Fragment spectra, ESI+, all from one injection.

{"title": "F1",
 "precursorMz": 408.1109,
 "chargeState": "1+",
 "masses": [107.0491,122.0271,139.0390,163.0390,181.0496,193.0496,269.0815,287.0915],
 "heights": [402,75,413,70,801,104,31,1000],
 "ion": ["C7H7O+","C3H8NO2S+","C7H7O3+","C9H7O3+","C9H9O4+","C10H9O4+","","C16H15O5+"]}
Call: Ion formula C19H22NO7S+; adduct and structure open. Estimated probability 0.98. Eluted at 360 s.

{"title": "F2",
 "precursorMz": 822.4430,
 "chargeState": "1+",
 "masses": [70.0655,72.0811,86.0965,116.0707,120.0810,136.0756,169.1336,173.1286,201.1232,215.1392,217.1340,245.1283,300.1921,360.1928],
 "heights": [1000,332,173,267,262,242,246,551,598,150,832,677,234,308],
 "ion": ["C4H8N+","C4H10N+","C5H12N+","C5H10NO2+","C8H10N+","C8H10NO+","C9H17N2O+","C8H17N2O2+","C9H17N2O3+","C10H19N2O3+","C13H17N2O+","C14H17N2O2+","",""]}
Call: Likely formula C42H59N7O10 ([M+H]+, ion C42H60N7O10+). Class: Carboxylic acids and derivatives. Estimated probability 0.99. Eluted at 369 s.
Ranked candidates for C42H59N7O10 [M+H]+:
- CC(C)CC(NC(=O)C(N)CO)C(=O)NC(C(=O)NC(Cc1ccc(O)cc1)C(=O)N1CCCC1C(=O)NC(Cc1ccccc1)C(=O)N1CCCC1C(=O)O)C(C)C (in silico), p=7%
- CCC(C)C(NC(=O)C(N)CO)C(=O)NC(C(=O)NC(Cc1ccc(O)cc1)C(=O)N1CCCC1C(=O)NC(Cc1ccccc1)C(=O)N1CCCC1C(=O)O)C(C)C (in silico), p=3%
- something else, p=90%

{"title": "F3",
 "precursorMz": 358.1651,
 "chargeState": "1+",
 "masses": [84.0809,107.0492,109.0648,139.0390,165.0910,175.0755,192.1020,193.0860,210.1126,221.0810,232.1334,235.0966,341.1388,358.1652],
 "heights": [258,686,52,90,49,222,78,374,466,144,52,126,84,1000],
 "ion": ["C5H10N+","C7H7O+","C7H9O+","C7H7O3+","C10H13O2+","C11H11O2+","C11H14NO2+","C11H13O3+","C11H16NO3+","C12H13O4+","C14H18NO2+","C13H15O4+","C20H21O5+ (loss of NH3)","C20H24NO5+ precursor"]}
Call: Ion formula C20H24NO5+; adduct and structure open. Class: Linear 1,3-diarylpropanoids. Estimated probability 1.00. Eluted at 379 s.

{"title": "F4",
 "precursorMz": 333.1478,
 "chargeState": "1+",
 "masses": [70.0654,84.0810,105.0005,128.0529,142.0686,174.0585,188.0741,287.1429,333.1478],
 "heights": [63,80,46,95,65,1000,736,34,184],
 "ion": ["C4H8N+","C5H10N+","C3H5O2S+","C6H10NS+","C7H12NS+","C7H12NO2S+","C8H14NO2S+","","C14H25N2O5S+ precursor"]}
Call: Likely formula C14H24N2O5S ([M+H]+, ion C14H25N2O5S+). Class: Carboxylic acids and derivatives. Estimated probability 0.96. Eluted at 389 s.

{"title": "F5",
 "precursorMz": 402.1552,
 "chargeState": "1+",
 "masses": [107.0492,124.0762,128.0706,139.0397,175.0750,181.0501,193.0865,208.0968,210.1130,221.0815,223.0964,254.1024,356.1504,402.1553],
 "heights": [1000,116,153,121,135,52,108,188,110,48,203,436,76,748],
 "ion": ["C7H7O+","C7H10NO+","C6H10NO2+","C7H7O3+","C11H11O2+","C9H9O4+","C11H13O3+","C11H14NO3+","C11H16NO3+","C12H13O4+","C12H15O4+","C12H16NO5+","C20H22NO5+ (loss of CH2O2)","C21H24NO7+ precursor"]}
Call: Likely formula C21H23NO7 ([M+H]+, ion C21H24NO7+). Estimated probability 0.95. Eluted at 397 s.

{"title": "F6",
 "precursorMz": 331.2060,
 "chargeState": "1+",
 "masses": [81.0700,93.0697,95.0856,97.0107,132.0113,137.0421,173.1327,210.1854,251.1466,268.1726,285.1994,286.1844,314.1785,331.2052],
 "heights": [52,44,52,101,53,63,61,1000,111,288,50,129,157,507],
 "ion": ["C6H9+","C7H9+","C7H11+","C5H5S+","C4H6NO2S+","C8H9S+","C13H17+","C13H24NO+","C15H23OS+ (loss of CH8N2O2)","C15H26NOS+ (loss of CH5NO2)","C15H29N2OS+ (loss of CH2O2)","C15H28NO2S+ (loss of CH3NO)","C16H28NO3S+ (loss of NH3)","C16H31N2O3S+ precursor"]}
Call: Ion formula C16H31N2O3S+; adduct and structure open. Class: Carboxylic acids and derivatives. Estimated probability 0.96. Eluted at 404 s.

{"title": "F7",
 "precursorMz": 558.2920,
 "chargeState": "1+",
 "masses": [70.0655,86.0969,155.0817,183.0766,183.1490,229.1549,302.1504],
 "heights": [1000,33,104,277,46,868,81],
 "ion": ["C4H8N+","","C7H11N2O2+","C8H11N2O3+","C10H19N2O+","C11H21N2O3+","C16H20N3O3+"]}
Call: Ion formula C28H40N5O7+; adduct and structure open. Estimated probability 0.96. Eluted at 409 s.

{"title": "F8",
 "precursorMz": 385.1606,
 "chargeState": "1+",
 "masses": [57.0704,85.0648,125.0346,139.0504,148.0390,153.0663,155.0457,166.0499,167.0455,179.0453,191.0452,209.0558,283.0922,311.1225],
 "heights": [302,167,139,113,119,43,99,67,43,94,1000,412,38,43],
 "ion": ["C4H9+","C5H9O+","C5H5N2O2+","C6H7N2O2+","C8H6NO2+","C7H9N2O2+","C6H7N2O3+","C8H8NO3+","C7H7N2O3+","C8H7N2O3+","C9H7N2O3+","C9H9N2O4+","",""]}
Call: Likely formula C17H24N2O8 ([M+H]+, ion C17H25N2O8+). Estimated probability 0.97. Eluted at 418 s.

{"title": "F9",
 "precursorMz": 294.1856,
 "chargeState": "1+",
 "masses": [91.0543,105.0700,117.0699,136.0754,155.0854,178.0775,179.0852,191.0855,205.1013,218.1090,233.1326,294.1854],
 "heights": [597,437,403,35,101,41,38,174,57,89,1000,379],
 "ion": ["C7H7+","C8H9+","C9H9+","","C12H11+","","","C15H11+","C16H13+ (loss of C4H11NO)","","C18H17+ (loss of C2H7NO)","C20H24NO+ precursor"]}
Call: Ion formula C20H24NO+; adduct and structure open. Class: Dibenzocycloheptenes. Estimated probability 1.00. Eluted at 432 s.

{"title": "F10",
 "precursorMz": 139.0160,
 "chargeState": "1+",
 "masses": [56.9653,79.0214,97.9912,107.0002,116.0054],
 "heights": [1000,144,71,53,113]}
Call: No annotation. Eluted at 453 s.

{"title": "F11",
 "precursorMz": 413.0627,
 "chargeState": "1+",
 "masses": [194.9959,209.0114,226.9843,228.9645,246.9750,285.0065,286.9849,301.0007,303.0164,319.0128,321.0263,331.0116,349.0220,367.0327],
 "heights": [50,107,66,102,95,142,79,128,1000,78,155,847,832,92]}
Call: Not annotated. Eluted at 468 s.

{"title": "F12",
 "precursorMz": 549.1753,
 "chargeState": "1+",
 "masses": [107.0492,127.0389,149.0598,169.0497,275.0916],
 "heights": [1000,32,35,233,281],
 "ion": ["C7H7O+","","","C8H9O4+","C15H15O5+"]}
Call: Ion formula C30H29O10+; adduct and structure open. Estimated probability 0.99. Eluted at 468 s.
Ranked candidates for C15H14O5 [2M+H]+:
- phloretin, O=C(CCc1ccc(O)cc1)c1c(O)cc(O)cc1O, p=30%
- something else, p=70%

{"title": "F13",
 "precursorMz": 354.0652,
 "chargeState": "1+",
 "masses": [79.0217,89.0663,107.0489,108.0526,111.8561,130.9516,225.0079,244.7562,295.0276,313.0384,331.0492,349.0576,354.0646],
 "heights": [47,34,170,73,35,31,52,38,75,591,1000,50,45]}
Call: No annotation. Eluted at 469 s.

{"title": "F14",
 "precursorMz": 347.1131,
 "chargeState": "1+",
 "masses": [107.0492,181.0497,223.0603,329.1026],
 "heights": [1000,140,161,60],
 "ion": ["C7H7O+","C9H9O4+","C11H11O5+","C18H17O6+ (loss of H2O)"]}
Call: Likely formula C18H18O7 ([M+H]+, ion C18H19O7+). Estimated probability 0.99. Eluted at 472 s.

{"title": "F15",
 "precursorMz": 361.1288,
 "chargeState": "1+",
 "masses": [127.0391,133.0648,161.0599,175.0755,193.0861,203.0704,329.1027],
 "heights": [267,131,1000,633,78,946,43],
 "ion": ["C6H7O3+","C9H9O+","C10H9O2+","C11H11O2+","C11H13O3+","C12H11O3+","C18H17O6+ (loss of CH4O)"]}
Call: Best ion formula, uncertain: C19H21O7+. Estimated probability 0.79. Eluted at 521 s.

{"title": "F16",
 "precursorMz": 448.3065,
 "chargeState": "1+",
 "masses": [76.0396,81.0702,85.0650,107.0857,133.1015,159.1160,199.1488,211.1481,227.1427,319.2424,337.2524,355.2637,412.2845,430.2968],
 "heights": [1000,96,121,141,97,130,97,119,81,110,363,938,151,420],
 "ion": ["C2H6NO2+","C6H9+","C5H9O+","C8H11+","C10H13+","C12H15+","C15H19+","C16H19+","C16H19O+","C24H31+","C24H33O+","C24H35O2+ (loss of C2H7NO3)","C26H38NO3+ (loss of 2 H2O)","C26H40NO4+ (loss of H2O)"]}
Call: Ion formula C26H42NO5+; adduct and structure open. Estimated probability 1.00. Eluted at 541 s.

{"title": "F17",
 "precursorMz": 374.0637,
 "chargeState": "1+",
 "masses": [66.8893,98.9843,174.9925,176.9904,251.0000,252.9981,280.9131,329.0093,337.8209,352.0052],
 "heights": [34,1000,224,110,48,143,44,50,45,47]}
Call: No annotation. Eluted at 585 s.

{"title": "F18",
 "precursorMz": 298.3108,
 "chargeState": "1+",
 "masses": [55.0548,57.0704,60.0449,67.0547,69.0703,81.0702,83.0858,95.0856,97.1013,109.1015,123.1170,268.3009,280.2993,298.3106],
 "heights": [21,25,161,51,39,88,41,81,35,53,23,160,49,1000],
 "ion": ["C4H7+","C4H9+","C2H6NO+","C5H7+","C5H9+","C6H9+","C6H11+","C7H11+","C7H13+","C8H13+","C9H15+","C18H38N+ (loss of CH2O)","C19H38N+ (loss of H2O)","C19H40NO+ precursor"]}
Call: Ion formula C19H40NO+; adduct and structure open. Estimated probability 1.00. Eluted at 605 s.

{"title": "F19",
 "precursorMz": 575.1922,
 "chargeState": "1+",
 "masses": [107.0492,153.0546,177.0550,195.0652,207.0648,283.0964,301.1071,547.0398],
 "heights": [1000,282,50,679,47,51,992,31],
 "ion": ["C7H7O+","C8H9O3+","C10H9O3+","C10H11O4+","C11H11O4+","C17H15O4+","C17H17O5+",""]}
Call: Likely formula C32H30O10 ([M+H]+, ion C32H31O10+). Class: Diarylheptanoids. Estimated probability 0.98. Eluted at 641 s.
Ranked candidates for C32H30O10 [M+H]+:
- COc1cc(O)c(C(=O)CCc2ccc(O)cc2)c(O)c1Cc1c(O)cc(O)c(C(=O)CCc2ccc(O)cc2)c1O (in silico), p=21%
- something else, p=79%

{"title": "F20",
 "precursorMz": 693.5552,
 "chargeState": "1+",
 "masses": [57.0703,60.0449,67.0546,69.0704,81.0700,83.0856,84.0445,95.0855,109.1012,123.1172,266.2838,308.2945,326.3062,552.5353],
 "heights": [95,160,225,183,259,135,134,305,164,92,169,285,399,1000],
 "ion": ["C4H9+","C2H6NO+","C5H7+","C5H9+","C6H9+","C6H11+","C4H6NO+","C7H11+","C8H13+","C9H15+","C18H36N+","C20H38NO+","C20H40NO2+","C35H70NO3+"]}
Call: Likely formula C37H77N2O7P ([M+H]+, ion C37H78N2O7P+). Class: Organic phosphoric acids and derivatives. Estimated probability 0.95. Eluted at 657 s.

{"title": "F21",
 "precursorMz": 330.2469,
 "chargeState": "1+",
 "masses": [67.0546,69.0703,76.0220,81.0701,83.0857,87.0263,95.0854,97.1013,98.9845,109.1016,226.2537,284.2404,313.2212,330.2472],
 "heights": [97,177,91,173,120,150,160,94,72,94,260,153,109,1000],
 "ion": ["C5H7+","C5H9+","C2H6NS+","C6H9+","C6H11+","C4H7S+","C7H11+","C7H13+","","C8H13+","C15H32N+","C17H34NS+ (loss of CH2O2)","","C18H36NO2S+ precursor"]}
Call: Likely formula C18H35NO2S ([M+H]+, ion C18H36NO2S+). Class: Carboxylic acids and derivatives. Estimated probability 0.96. Eluted at 677 s.
Ranked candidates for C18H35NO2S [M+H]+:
- CCCCCCCCCCCCCCC1NC(C(=O)O)CS1 (in silico), p=21%
- something else, p=79%

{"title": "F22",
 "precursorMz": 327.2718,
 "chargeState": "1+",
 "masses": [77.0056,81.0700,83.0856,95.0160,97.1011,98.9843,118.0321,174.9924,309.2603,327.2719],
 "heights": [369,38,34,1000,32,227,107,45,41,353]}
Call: Not annotated. Eluted at 688 s.

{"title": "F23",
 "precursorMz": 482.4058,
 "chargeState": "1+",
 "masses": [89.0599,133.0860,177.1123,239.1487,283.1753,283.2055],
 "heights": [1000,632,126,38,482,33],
 "ion": ["","","","","C12H27O7+",""]}
Call: Likely formula C25H52O7 ([M+NH4]+, ion C25H56NO7+). Class: Organooxygen compounds. Estimated probability 0.93. Eluted at 697 s.
Ranked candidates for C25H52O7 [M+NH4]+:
- CCCCCCCCCCCCCOCCOCCOCCOCCOCCOCCO, p=28%
- CCCCCCCCCCCC(C)OCCOCCOCCOCCOCCOCCO (in silico), p=6%
- something else, p=66%

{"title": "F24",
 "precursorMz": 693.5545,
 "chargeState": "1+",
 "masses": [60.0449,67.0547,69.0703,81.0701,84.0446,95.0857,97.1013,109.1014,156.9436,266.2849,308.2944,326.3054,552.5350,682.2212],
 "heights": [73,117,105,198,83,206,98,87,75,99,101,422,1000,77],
 "ion": ["C2H6NO+","C5H7+","C5H9+","C6H9+","C4H6NO+","C7H11+","C7H13+","C8H13+","","C18H36N+","C20H38NO+","C20H40NO2+","C35H70NO3+",""]}
Call: Likely formula C37H77N2O7P ([M+H]+, ion C37H78N2O7P+). Class: Organic phosphoric acids and derivatives. Estimated probability 0.95. Eluted at 698 s.

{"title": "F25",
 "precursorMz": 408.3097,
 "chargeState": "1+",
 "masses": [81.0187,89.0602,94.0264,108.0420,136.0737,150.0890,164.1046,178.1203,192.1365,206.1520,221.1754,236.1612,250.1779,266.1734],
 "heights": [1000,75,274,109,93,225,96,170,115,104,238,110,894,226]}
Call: No confident match or formula. Eluted at 721 s.

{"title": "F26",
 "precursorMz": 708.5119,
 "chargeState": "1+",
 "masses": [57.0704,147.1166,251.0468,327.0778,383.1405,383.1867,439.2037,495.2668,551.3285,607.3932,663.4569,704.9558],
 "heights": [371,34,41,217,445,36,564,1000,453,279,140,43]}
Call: No confident match or formula. Eluted at 764 s.

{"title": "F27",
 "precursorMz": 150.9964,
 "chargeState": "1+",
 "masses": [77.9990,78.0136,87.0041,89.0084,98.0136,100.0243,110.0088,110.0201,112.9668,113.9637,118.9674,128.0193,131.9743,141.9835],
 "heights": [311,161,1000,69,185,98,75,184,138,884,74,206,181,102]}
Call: Unassigned. Eluted at 841 s.

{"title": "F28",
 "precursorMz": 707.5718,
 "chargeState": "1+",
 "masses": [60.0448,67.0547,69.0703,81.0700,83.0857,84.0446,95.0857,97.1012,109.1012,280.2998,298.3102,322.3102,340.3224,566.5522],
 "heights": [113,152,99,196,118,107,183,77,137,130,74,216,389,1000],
 "ion": ["C2H6NO+","C5H7+","C5H9+","C6H9+","C6H11+","C4H6NO+","C7H11+","C7H13+","C8H13+","C19H38N+","C19H40NO+","C21H40NO+","C21H42NO2+","C36H72NO3+"]}
Call: Likely formula C38H79N2O7P ([M+H]+, ion C38H80N2O7P+). Estimated probability 0.96. Eluted at 842 s.

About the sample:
Organism or sample type: Bacteroides thetaiotaomicron
Mass spectrometer: Q Exactive
Preparation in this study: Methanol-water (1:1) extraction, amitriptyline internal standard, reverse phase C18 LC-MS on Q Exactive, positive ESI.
Material: culture supernatant
Setting: anaerobic
Strain: VPI-5482
Extract: methanol-water (1:1)
Dose: 50 uL
Method: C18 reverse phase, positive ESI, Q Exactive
Time: 0 h
Medium: diluted BHI
Treatment: phloretin
Study: Bacteroides thetaiotaomicron
